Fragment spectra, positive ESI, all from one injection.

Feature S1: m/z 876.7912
95.0849 <19> "C7H11+" / 97.1006 <9> "C7H13+" / 107.0844 <3> / 109.1004 <15> "C8H13+" / 111.1156 <4> / 121.1002 <9> "C9H13+" / 123.1160 <9> "C9H15+" / 124.9983 <2> / 135.1157 <8> "C10H15+" / 137.1313 <6> "C10H17+" / 146.9810 <4> / 149.1316 <4> / 151.1473 <2> / 153.1261 <2> / 163.1474 <2> / 165.1615 <3> / 184.0719 <80> / 185.0753 <13> / 186.0762 <9> / 239.2351 <8> "C16H31O+" / 247.2400 <6> "C18H31+" / 263.2349 <3> / 265.2509 <16> "C18H33O+" / 339.2846 <4> / 575.5001 <16> "C37H67O4+" / 576.5024 <11> / 577.5139 <100> "C37H69O4+" / 578.5197 <6> / 579.5274 <15> / 602.5142 <6> / 603.5291 <69> "C39H71O4+" / 605.5371 <4> / 817.5981 <4>
Annotation?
Lipid: TG 52:2 (C55H102O6, [M+NH4]+). Retention 5009 s.

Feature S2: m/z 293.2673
98.0959 <31> "C6H12N+" / 113.1066 <5> "C6H13N2+" / 122.0959 <2> / 124.1114 <56> "C8H14N+" / 138.1269 <100> "C9H16N+" / 139.1222 <16> "C8H15N2+" / 141.1379 <6> "C8H17N2+" / 153.1376 <44> "C9H17N2+" / 164.1423 <90> "C11H18N+" / 165.1373 <4> / 176.9710 <5> / 178.1579 <56> "C12H20N+" / 178.9139 <3> / 179.1530 <15> "C11H19N2+" / 181.1687 <8> "C11H21N2+" / 193.1686 <11> "C12H21N2+" / 196.1795 <4> "C11H22N3+" / 204.1731 <7> "C14H22N+" / 210.1947 <5> "C12H24N3+" / 219.1840 <2> / 221.1998 <35> "C14H25N2+" / 236.2106 <71> "C14H26N3+" / 250.2262 <27> "C15H28N3+" / 276.2420 <17> "C17H30N3+" / 293.2692 <49> "C17H33N4+ precursor"
Best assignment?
Ion C17H33N4+, likely [M+H]+ of C17H32N4; structure open. Retention 5012 s.

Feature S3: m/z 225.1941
95.0849 <2> / 98.0959 <4> "C6H12N+" / 105.0330 <2> / 107.0849 <3> / 108.0802 <4> "C7H10N+" / 109.1006 <3> / 110.0957 <5> "C7H12N+" / 113.0589 <4> / 121.1005 <2> / 122.0956 <11> "C8H12N+" / 124.1113 <31> "C8H14N+" / 125.0953 <54> "C8H13O+" / 126.0905 <2> / 126.1271 <2> / 137.1063 <2> / 137.1315 <3> "C10H17+" / 138.1269 <6> "C9H16N+" / 139.1108 <14> "C9H15O+" / 142.1217 <3> "C8H16NO+" / 150.0901 <2> / 150.1266 <9> "C10H16N+" / 151.1129 <5> / 151.1216 <7> "C9H15N2+" / 163.1221 <3> "C10H15N2+" / 164.1422 <15> "C11H18N+" / 165.1008 <3> / 165.1271 <10> "C11H17O+" / 166.1209 <2> / 168.1371 <66> "C10H18NO+" / 179.1530 <8> "C11H19N2+" / 182.1526 <65> "C11H20NO+" / 183.1108 <3> / 207.1474 <9> / 207.1841 <21> "C13H23N2+" / 208.1680 <32> "C13H22NO+" / 225.1944 <100> "C13H25N2O+ precursor"
What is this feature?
Ion C13H25N2O+, likely [M+H]+ of C13H24N2O; structure open. Retention 5020 s.

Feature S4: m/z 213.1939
96.0802 <7> "C6H10N+" / 98.0958 <36> "C6H12N+" / 99.0798 <8> "C6H11O+" / 101.0956 <4> "C6H13O+" / 112.1114 <24> "C7H14N+" / 113.1066 <12> "C6H13N2+" / 114.0906 <2> / 138.1268 <11> "C9H16N+" / 141.1263 <4> / 153.1375 <100> "C9H17N2+" / 213.1946 <35> "C12H25N2O+ precursor"
What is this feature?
Ion C12H25N2O+, likely [M+H]+ of C12H24N2O; structure open. Retention 5032 s.

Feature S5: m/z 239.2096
98.0959 <5> "C6H12N+" / 116.9673 <7> / 117.9706 <3> / 124.1113 <10> "C8H14N+" / 125.0953 <6> "C8H13O+" / 138.1268 <6> "C9H16N+" / 139.1108 <7> "C9H15O+" / 156.1371 <1> / 164.1422 <8> "C11H18N+" / 165.1263 <1> / 178.1577 <3> "C12H20N+" / 179.1433 <1> / 182.1526 <43> "C11H20NO+" / 195.0346 <1> / 196.0379 <5> / 196.1682 <10> "C12H22NO+" / 197.0395 <10> / 221.1996 <10> "C14H25N2+" / 222.1837 <15> "C14H24NO+" / 239.2100 <100> "C14H27N2O+ precursor"
Annotation?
Ion C14H27N2O+, likely [M+H]+ of C14H26N2O; structure open. Retention 5044 s.

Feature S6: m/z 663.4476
439.2002 <17> "C26H32O4P+" / 495.2628 <100> "C30H40O4P+" / 551.3243 <53> "C34H48O4P+" / 607.3871 <10> "C38H56O4P+"
Which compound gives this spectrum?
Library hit: Tris(2,4-di-tert-butylphenyl)phosphate; C42H63O4P; [M+H]+; CC(C)(C)c1ccc(OP(=O)(Oc2ccc(C(C)(C)C)cc2C(C)(C)C)Oc2ccc(C(C)(C)C)cc2C(C)(C)C)c(C(C)(C)C)c1. A positional isomer or stereoisomer could give the same spectrum. Retention 5047 s.

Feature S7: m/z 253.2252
98.0959 <17> "C6H12N+" / 108.9260 <6> / 126.9359 <1> / 132.9621 <2> / 138.1268 <18> "C9H16N+" / 139.1109 <12> "C9H15O+" / 156.1374 <3> "C9H18NO+" / 168.9829 <8> / 178.1578 <12> "C12H20N+" / 179.1421 <2> / 194.1529 <2> / 196.1682 <56> "C12H22NO+" / 211.0291 <1> / 235.2152 <7> "C15H27N2+" / 236.1991 <16> "C15H26NO+" / 253.2256 <100> "C15H29N2O+ precursor"
Best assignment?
Ion formula C15H29N2O+; adduct and structure open. Retention 5048 s.

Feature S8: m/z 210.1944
96.0801 <5> "C6H10N+" / 98.0958 <30> "C6H12N+" / 113.1065 <13> "C6H13N2+" / 138.1267 <59> "C9H16N+" / 148.1112 <6> / 149.1192 <6> / 150.0901 <15> / 150.1262 <5> "C10H16N+" / 152.1057 <3> / 153.1090 <7> / 153.1374 <100> "C9H17N2+" / 164.1062 <5> / 192.1374 <3> / 193.1682 <16> "C12H21N2+" / 210.1949 <27> "C12H24N3+ precursor"
Best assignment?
Ion C12H24N3+, likely [M+H]+ of C12H23N3; structure open. Retention 5069 s.

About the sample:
Organism or sample type: Mus musculus
Preparation in this study: Modified Folch chloroform-methanol-water extraction; lipid layer in methanol; nanoUPLC HSS T3 column, 90 min gradient; Velos Orbitrap, HCD and CID, positive mode.
Study design: Lipidomics of mouse lungs during normal postnatal development, comparing post-natal day 7, day 14 and adult animals. Lipid fractions from a modified Folch extraction were analysed by LC-MS/MS.
Strain: C57BL/6J
Material: lung
Method: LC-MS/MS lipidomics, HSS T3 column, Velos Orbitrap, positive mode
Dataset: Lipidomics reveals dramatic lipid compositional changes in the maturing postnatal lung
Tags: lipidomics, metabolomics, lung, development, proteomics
